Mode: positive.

add_spectrum(id="S1", precursorCharge="1+", precursorMz=370.1710, peaks={57.0344: (162, "C3H5O+"), 71.0500: (149, "C4H7O+"), 85.0291: (52, "C4H5O2+"), 113.0601: (228, "C6H9O2+"), 131.0705: (208, "C6H11O3+"), 145.0860: (999, "C7H13O3+"), 173.0812: (98, "C8H13O4+"), 191.0915: (123, "C8H15O5+")})
Interpretation: C14H28NO10+; most likely C14H24O10 as [M+NH4]+. No structure assigned. Likely class: Fatty Acyls. Energy setting: 27.5.

add_spectrum(id="S2", precursorCharge="1+", precursorMz=371.1128, peaks={55.0187: (370, "C3H3O+"), 105.0703: (278, "C8H9+"), 107.0497: (254, "C7H7O+"), 137.0599: (374, "C8H9O2+"), 167.0703: (999, "C9H11O3+"), 187.0748: 275, 217.0859: (229, "C13H13O3+"), 235.0760: (282, "C16H11O2+"), 253.0861: (270, "C16H13O3+"), 263.0710: (322, "C17H11O3+"), 265.0855: 222, 281.0807: (231, "C17H13O4+ loss of C3H6O3"), 293.0807: (457, "C18H13O4+ loss of C2H6O3"), 295.0951: 242, 322.0841: (377, "C19H14O5+•"), 323.0915: (882, "C19H15O5+ loss of CH4O2"), 341.1024: (827, "C19H17O6+ loss of CH2O"), 353.1382: 245})
Interpretation: C20H19O7+ fits the precursor and fragments; [M+H]+ of C20H18O7. Structure not assigned. Energy setting: 27.5.

add_spectrum(id="S3", precursorCharge="1+", precursorMz=371.1128, peaks={55.0188: (295, "C3H3O+"), 79.0549: (221, "C6H7+"), 81.0706: (204, "C6H9+"), 107.0497: (330, "C7H7O+"), 137.0599: (390, "C8H9O2+"), 167.0706: (999, "C9H11O3+"), 175.0755: (226, "C11H11O2+"), 189.0547: (209, "C11H9O3+"), 217.0867: (238, "C13H13O3+"), 235.0757: (265, "C16H11O2+"), 253.0859: (252, "C16H13O3+"), 263.0707: (258, "C17H11O3+"), 293.0810: (405, "C18H13O4+ loss of C2H6O3"), 309.0755: 231, 322.0836: (253, "C19H14O5+•"), 323.0915: (684, "C19H15O5+ loss of CH4O2"), 341.1023: (702, "C19H17O6+ loss of CH2O"), 353.1380: 204})
Interpretation: Ion formula C20H19O7+; adduct and structure open. Energy setting: 27.5.

add_spectrum(id="S4", precursorCharge="1+", precursorMz=371.1493, peaks={79.0549: (62, "C6H7+"), 107.0497: (131, "C7H7O+"), 123.0443: (67, "C7H7O2+"), 129.0701: (78, "C10H9+"), 131.0492: (61, "C9H7O+"), 159.0808: (63, "C11H11O+"), 161.0599: (80, "C10H9O2+"), 167.0706: (999, "C9H11O3+"), 175.0756: (315, "C11H11O2+"), 187.0757: (162, "C12H11O2+"), 191.0703: (83, "C11H11O3+"), 199.0757: (69, "C13H11O2+"), 249.0916: (68, "C17H13O2+"), 281.1176: (84, "C18H17O3+ loss of C3H6O3"), 309.1129: (90, "C19H17O4+ loss of C2H6O2"), 321.1118: 65, 341.1383: (100, "C20H21O5+ loss of CH2O"), 371.1482: (57, "C21H23O6+ precursor")})
Interpretation: Ion formula probably C21H23O6+. Energy setting: 27.5.

add_spectrum(id="S5", precursorCharge="1+", precursorMz=371.1493, peaks={107.0496: (228, "C7H7O+"), 137.0599: (999, "C8H9O2+"), 156.0570: (241, "C11H8O+•"), 167.0705: (446, "C9H11O3+"), 187.0756: (184, "C12H11O2+"), 217.0861: (623, "C13H13O3+"), 239.0711: (214, "C15H11O3+"), 247.0970: (263, "C14H15O4+"), 249.0912: (205, "C17H13O2+"), 261.0911: (302, "C18H13O2+"), 277.0865: (188, "C18H13O3+ loss of C3H10O3"), 285.0759: (433, "C16H13O5+ loss of C5H10O"), 300.0993: (475, "C17H16O5+•"), 309.1118: 197, 321.1121: (302, "C20H17O4+ loss of CH6O2"), 326.1150: (195, "C19H18O5+•"), 353.1383: (490, "C21H21O5+ loss of H2O"), 371.1494: (233, "C21H23O6+ precursor")})
Interpretation: Ion formula C21H23O6+; adduct and structure open. Energy setting: 27.5.

add_spectrum(id="S6", precursorCharge="1+", precursorMz=371.2068, peaks={69.0342: (49, "C4H5O+"), 70.0659: 54, 71.0500: (44, "C4H7O+"), 72.0816: 42, 85.0292: (137, "C4H5O2+"), 86.0971: 60, 89.0604: (364, "C4H9O2+"), 91.0548: (50, "C7H7+"), 95.0498: (999, "C6H7O+"), 99.0447: (212, "C5H7O2+"), 133.0863: (191, "C6H13O3+"), 133.1014: (73, "C10H13+"), 149.0964: (62, "C10H13O+"), 153.0910: (315, "C9H13O2+"), 167.0707: (98, "C9H11O3+"), 187.0748: 66, 191.1436: (43, "C13H19O+"), 209.1541: (293, "C13H21O2+")})
Interpretation: C19H31O7+; most likely C19H30O7 as [M+H]+. No structure assigned. Energy setting: 27.5.

add_spectrum(id="S7", precursorCharge="1+", precursorMz=371.3158, peaks={55.0552: (665, "C4H7+"), 57.0708: (458, "C4H9+"), 67.0551: (748, "C5H7+"), 69.0707: (804, "C5H9+"), 79.0551: (544, "C6H7+"), 81.0706: (999, "C6H9+"), 83.0862: (591, "C6H11+"), 93.0706: (716, "C7H9+"), 95.0861: (968, "C7H11+"), 97.1018: (382, "C7H13+"), 107.0861: (569, "C8H11+"), 109.1016: (532, "C8H13+"), 121.1015: (816, "C9H13+"), 135.1169: (594, "C10H15+"), 149.1327: (366, "C11H17+"), 261.2584: (540, "C19H33+"), 279.2683: (557, "C19H35O+ loss of C3H8O3"), 353.3073: 367})
Interpretation: Level 3: related to MG 18:1, with +CH2 (+14.0157 Da). So [M+H]+ of C22H42O4. Most simply one more CH2 (methylated form or homolog), position undetermined. The scaffold is a hypothesis. Energy setting: 27.5.

add_spectrum(id="S8", precursorCharge="1+", precursorMz=374.1446, peaks={55.0186: (47, "C3H3O+"), 69.0343: (140, "C4H5O+"), 81.0342: (109, "C5H5O+"), 85.0291: (440, "C4H5O2+"), 86.0971: 94, 87.0084: (192, "C3H3O3+"), 91.0548: (999, "C7H7+"), 97.0289: (132, "C5H5O2+"), 99.0447: (64, "C5H7O2+"), 105.0187: (281, "C3H5O4+"), 109.0288: (116, "C6H5O2+"), 127.0393: (321, "C6H7O3+"), 145.0497: (168, "C6H9O4+"), 159.0289: (80, "C6H7O5+"), 231.0497: (72, "C9H11O7+")})
Interpretation: Ion formula C16H24NO9+; adduct and structure open. Likely class: Organooxygen compounds. Energy setting: 27.5.

add_spectrum(id="S9", precursorCharge="1+", precursorMz=374.1446, peaks={69.0344: (126, "C4H5O+"), 81.0344: (78, "C5H5O+"), 85.0291: (420, "C4H5O2+"), 86.0969: 68, 87.0083: (159, "C3H3O3+"), 91.0548: (999, "C7H7+"), 97.0290: (123, "C5H5O2+"), 99.0446: (46, "C5H7O2+"), 105.0188: (234, "C3H5O4+"), 109.0289: (124, "C6H5O2+"), 127.0392: (284, "C6H7O3+"), 145.0494: (156, "C6H9O4+"), 159.0289: (71, "C6H7O5+"), 231.0505: (89, "C9H11O7+")})
Interpretation: Ion formula C16H24NO9+; adduct and structure open. Energy setting: 27.5.

add_spectrum(id="S10", precursorCharge="1+", precursorMz=375.0923, peaks={127.0392: (999, "C6H7O3+")})
Interpretation: Ion formula C15H19O11+; adduct and structure open. Energy setting: 27.5.

add_spectrum(id="S11", precursorCharge="1+", precursorMz=375.0931, peaks={85.0291: (54, "C4H5O2+"), 101.0088: 45, 119.0193: 40, 127.0392: (999, "C6H7O3+")})
Interpretation: C15H19O11+; most likely C15H18O11 as [M+H]+. No structure assigned. Energy setting: 27.5.
Candidates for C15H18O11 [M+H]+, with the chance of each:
0.20 Cc1occc(=O)c1OC1OC(COC(=O)CC(=O)O)C(O)C(O)C1O (in silico)
0.80 not listed

add_spectrum(id="S12", precursorCharge="1+", precursorMz=375.1074, peaks={53.0393: (66, "C4H5+"), 69.0341: (70, "C4H5O+"), 81.0342: (277, "C5H5O+"), 85.0290: (40, "C4H5O2+"), 91.0548: (746, "C7H7+"), 97.0288: (58, "C5H5O2+"), 105.0704: (80, "C8H9+"), 107.0495: (131, "C7H7O+"), 109.0290: (305, "C6H5O2+"), 115.0547: (174, "C9H7+"), 117.0700: (156, "C9H9+"), 127.0392: (450, "C6H7O3+"), 133.0649: (165, "C9H9O+"), 143.0490: (86, "C10H7O+"), 161.0600: (999, "C10H9O2+"), 171.0440: (231, "C11H7O2+")})
Interpretation: Ion C19H19O8+; neutral C19H18O8, RDBE 11; structure open. Energy setting: 27.5.

add_spectrum(id="S13", precursorCharge="1+", precursorMz=375.1075, peaks={69.0345: (83, "C4H5O+"), 81.0342: (123, "C5H5O+"), 85.0292: (89, "C4H5O2+"), 91.0548: (999, "C7H7+"), 99.0446: (59, "C5H7O2+"), 105.0704: (132, "C8H9+"), 109.0287: (166, "C6H5O2+"), 115.0546: (276, "C9H7+"), 117.0703: (201, "C9H9+"), 127.0393: (904, "C6H7O3+"), 133.0651: (154, "C9H9O+"), 143.0493: (355, "C10H7O+"), 145.0499: (64, "C6H9O4+"), 161.0599: (529, "C10H9O2+"), 169.0499: (54, "C8H9O4+"), 171.0442: (916, "C11H7O2+"), 179.0706: (57, "C10H11O3+"), 333.0977: (85, "C17H17O7+ loss of C2H2O")})
Interpretation: Ion C19H19O8+; neutral C19H18O8, RDBE 11; structure open. Energy setting: 27.5.

add_spectrum(id="S14", precursorCharge="1+", precursorMz=375.1442, peaks={69.0343: (148, "C4H5O+"), 81.0342: (136, "C5H5O+"), 85.0292: (119, "C4H5O2+"), 91.0548: (769, "C7H7+"), 105.0341: (200, "C7H5O+"), 107.0497: (110, "C7H7O+"), 109.0289: (100, "C6H5O2+"), 109.0654: (158, "C7H9O+"), 119.0495: (999, "C8H7O+"), 127.0393: (166, "C6H7O3+"), 137.0599: (262, "C8H9O2+"), 147.0443: (258, "C9H7O2+"), 151.0392: (914, "C8H7O3+"), 151.0755: (538, "C9H11O2+"), 161.0599: (137, "C10H9O2+"), 178.0626: (239, "C10H10O3+•"), 179.0704: (301, "C10H11O3+"), 196.0729: (137, "C10H12O4+•")})
Interpretation: C20H23O7+; most likely C20H22O7 as [M+H]+. No structure assigned. Energy setting: 27.5.

add_spectrum(id="S15", precursorCharge="1+", precursorMz=375.2380, peaks={55.0551: (216, "C4H7+"), 69.0343: (566, "C4H5O+"), 69.0707: (467, "C5H9+"), 81.0342: (265, "C5H5O+"), 81.0706: (345, "C6H9+"), 85.0291: (941, "C4H5O2+"), 85.0655: (267, "C5H9O+"), 95.0861: (515, "C7H11+"), 97.0290: (394, "C5H5O2+"), 99.0811: (260, "C6H11O+"), 107.0496: (242, "C7H7O+"), 107.0860: (297, "C8H11+"), 121.1014: (374, "C9H13+"), 127.0392: (310, "C6H7O3+"), 137.1325: (256, "C10H17+"), 177.1640: (999, "C13H21+"), 195.1746: (485, "C13H23O+"), 213.1851: (435, "C13H25O2+")})
Interpretation: Ion formula C19H35O7+; adduct and structure open. Energy setting: 27.5.

add_spectrum(id="S16", precursorCharge="1+", precursorMz=376.1604, peaks={70.0658: 58, 72.0814: 69, 81.0343: (62, "C5H5O+"), 84.0451: 93, 85.0291: (113, "C4H5O2+"), 86.0970: 78, 91.0549: (202, "C7H7+"), 119.0495: (333, "C8H7O+"), 126.0549: 63, 127.0393: (262, "C6H7O3+"), 128.0427: 178, 133.0649: (85, "C9H9O+"), 138.0551: 195, 139.0587: 110, 147.0441: (999, "C9H7O2+"), 153.0548: (51, "C8H9O3+"), 179.0703: (684, "C10H11O3+"), 197.0811: (90, "C10H13O4+")})
Interpretation: Ion formula C16H26NO9+; adduct and structure open. Energy setting: 27.5.

add_spectrum(id="S17", precursorCharge="1+", precursorMz=377.1081, peaks={55.0551: (191, "C4H7+"), 57.0343: (174, "C3H5O+"), 67.0550: (169, "C5H7+"), 69.0343: (999, "C4H5O+"), 71.0500: (214, "C4H7O+"), 73.0292: (300, "C3H5O2+"), 81.0342: (693, "C5H5O+"), 83.0499: (873, "C5H7O+"), 85.0291: (894, "C4H5O2+"), 87.0082: (222, "C3H3O3+"), 95.0497: (279, "C6H7O+"), 97.0288: (291, "C5H5O2+"), 99.0446: (247, "C5H7O2+"), 109.0290: (428, "C6H5O2+"), 111.0446: (874, "C6H7O2+"), 113.0601: (193, "C6H9O2+"), 123.0443: (141, "C7H7O2+"), 127.0392: (866, "C6H7O3+")})
Interpretation: Ion formula C15H21O11+; adduct and structure open. Energy setting: 27.5.

add_spectrum(id="S18", precursorCharge="1+", precursorMz=377.1233, peaks={81.0343: (60, "C5H5O+"), 99.0445: (61, "C5H7O2+"), 103.0547: (329, "C8H7+"), 109.0289: (114, "C6H5O2+"), 127.0392: (290, "C6H7O3+"), 131.0494: (999, "C9H7O+"), 187.0607: (44, "C8H11O5+")})
Interpretation: Ion formula C19H21O8+; adduct and structure open. Likely class: Cinnamic acids and derivatives. Energy setting: 27.5.

add_spectrum(id="S19", precursorCharge="1+", precursorMz=377.1234, peaks={81.0342: (60, "C5H5O+"), 99.0446: (40, "C5H7O2+"), 103.0547: (398, "C8H7+"), 109.0288: (120, "C6H5O2+"), 127.0392: (303, "C6H7O3+"), 131.0493: (999, "C9H7O+")})
Interpretation: Ion formula C19H21O8+; adduct and structure open. Likely class: Cinnamic acids and derivatives. Energy setting: 27.5.

add_spectrum(id="S20", precursorCharge="1+", precursorMz=377.1387, peaks={94.0419: 52, 122.0365: (137, "C7H6O2+•"), 137.0598: (999, "C8H9O2+"), 167.0856: (56, "C13H11+"), 177.0701: (42, "C14H9+"), 195.0806: (113, "C14H11O+"), 213.0915: (43, "C14H13O2+"), 223.0754: (100, "C15H11O2+"), 226.0625: 40, 241.0860: (611, "C15H13O3+"), 253.0862: (129, "C16H13O3+"), 377.1384: (547, "C23H21O5+ precursor")})
Interpretation: Ion formula probably C23H21O5+. Energy setting: 27.5.

add_spectrum(id="S21", precursorCharge="1+", precursorMz=377.1457, peaks={57.0345: (75, "C3H5O+"), 61.0292: (38, "C2H5O2+"), 69.0343: (141, "C4H5O+"), 71.0134: (36, "C3H3O2+"), 81.0341: (40, "C5H5O+"), 99.0446: (42, "C5H7O2+"), 145.0760: 32, 172.0871: (337, "C10H10N3+"), 198.0663: (93, "C11H8N3O+"), 200.0825: (61, "C11H10N3O+"), 216.0771: (156, "C11H10N3O2+"), 243.0880: 753, 359.1344: 48, 377.1459: (999, "C17H21N4O6+ precursor")})
Interpretation: Riboflavin, C17H20N4O6, [M+H]+, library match (level 2). SMILES Cc1cc2nc3c(=O)[nH]c(=O)nc-3n(CC(O)C(O)C(O)CO)c2cc1C. Energy setting: 27.5.

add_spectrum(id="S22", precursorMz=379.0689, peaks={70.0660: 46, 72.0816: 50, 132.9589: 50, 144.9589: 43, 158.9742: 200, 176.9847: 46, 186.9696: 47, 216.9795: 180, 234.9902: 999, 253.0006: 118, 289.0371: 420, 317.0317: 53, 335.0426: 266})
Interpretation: No annotation. Energy setting: 27.5.

add_spectrum(id="S23", precursorCharge="1+", precursorMz=379.1364, peaks={204.0885: (123, "C9H10N5O+"), 216.0883: (999, "C10H10N5O+"), 217.0963: 63, 218.1040: (95, "C10H12N5O+"), 225.0640: 62, 230.1038: 117, 240.0883: 243, 242.1043: (54, "C12H12N5O+"), 246.0989: (148, "C11H12N5O2+"), 258.0990: (69, "C12H12N5O2+"), 286.0938: (336, "C13H12N5O3+ loss of C2H7NO3"), 361.1241: 47, 379.1366: (371, "C15H19N6O6+ precursor")})
Interpretation: C15H19N6O6+; most likely C15H18N6O6 as [M+H]+. No structure assigned. Energy setting: 27.5.
Candidates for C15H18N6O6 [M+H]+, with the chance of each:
0.22 COC(=O)NC(C(=O)O)C(O)Cc1c(C)nc2n(C)c3nc[nH]c3c(=O)n12 (in silico)
0.78 not listed

add_spectrum(id="S24", precursorCharge="1+", precursorMz=379.1541, peaks={107.0496: (999, "C7H7O+"), 273.1122: (153, "C16H17O4+")})
Interpretation: Ion formula C23H23O5+; adduct and structure open. Energy setting: 27.5.

add_spectrum(id="S25", precursorCharge="1+", precursorMz=379.2635, peaks={79.0549: (215, "C6H7+"), 81.0706: (154, "C6H9+"), 91.0548: (245, "C7H7+"), 93.0705: (243, "C7H9+"), 95.0863: (161, "C7H11+"), 105.0704: (229, "C8H9+"), 107.0860: (196, "C8H11+"), 119.0859: (272, "C9H11+"), 129.0703: (159, "C10H9+"), 131.0858: (277, "C10H11+"), 133.1013: (239, "C10H13+"), 143.0857: (160, "C11H11+"), 145.1013: (224, "C11H13+"), 157.1013: (183, "C12H13+"), 159.1169: (160, "C12H15+"), 335.2365: 268, 361.2521: 270, 379.2626: (999, "C26H35O2+ precursor")})
Interpretation: Ion formula C26H35O2+; adduct and structure open. Energy setting: 27.5.

add_spectrum(id="S26", precursorCharge="1+", precursorMz=380.2282, peaks={69.0343: (132, "C4H5O+"), 70.0661: 381, 71.0499: (618, "C4H7O+"), 72.0814: 239, 79.0549: (221, "C6H7+"), 81.0706: (256, "C6H9+"), 84.0814: 234, 85.0291: (161, "C4H5O2+"), 86.0969: 263, 91.0547: (222, "C7H7+"), 93.0703: (151, "C7H9+"), 105.0705: (171, "C8H9+"), 120.0812: 410, 121.1015: (135, "C9H13+"), 147.1166: (182, "C11H15+"), 165.1275: (999, "C11H17O+"), 183.1382: (303, "C11H19O2+"), 219.0056: 577})
Interpretation: Ion formula C17H34NO8+; adduct and structure open. Energy setting: 27.5.

add_spectrum(id="S27", precursorCharge="1+", precursorMz=380.2283, peaks={69.0342: (113, "C4H5O+"), 70.0661: 195, 71.0501: (329, "C4H7O+"), 73.0655: (119, "C4H9O+"), 81.0707: (207, "C6H9+"), 85.0290: (179, "C4H5O2+"), 86.0971: 244, 93.0703: (153, "C7H9+"), 97.0652: (170, "C6H9O+"), 99.0810: (385, "C6H11O+"), 120.0814: 191, 127.0755: (163, "C7H11O2+"), 165.1277: (187, "C11H17O+"), 183.1382: (999, "C11H19O2+"), 187.1438: 242, 243.0290: 122, 261.0391: 156, 345.1919: (141, "C17H29O7+ loss of H2O + NH3")})
Interpretation: Ion formula C17H34NO8+; adduct and structure open. Energy setting: 27.5.

add_spectrum(id="S28", precursorCharge="1+", precursorMz=381.1181, peaks={81.0343: (42, "C5H5O+"), 89.0393: (84, "C7H5+"), 117.0339: (254, "C8H5O+"), 145.0285: (564, "C9H5O2+"), 149.0598: (79, "C9H9O2+"), 177.0548: (999, "C10H9O3+")})
Interpretation: Ion formula C18H21O9+; adduct and structure open. Likely class: Cinnamic acids and derivatives. Energy setting: 27.5.

add_spectrum(id="S29", precursorCharge="1+", precursorMz=381.1182, peaks={89.0393: (83, "C7H5+"), 117.0339: (261, "C8H5O+"), 145.0285: (566, "C9H5O2+"), 149.0598: (71, "C9H9O2+"), 177.0548: (999, "C10H9O3+")})
Interpretation: Ion formula C18H21O9+; adduct and structure open. Energy setting: 27.5.

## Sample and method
Organism listed for the study: Arundina graminifolia
Instrument: Q Exactive
Project: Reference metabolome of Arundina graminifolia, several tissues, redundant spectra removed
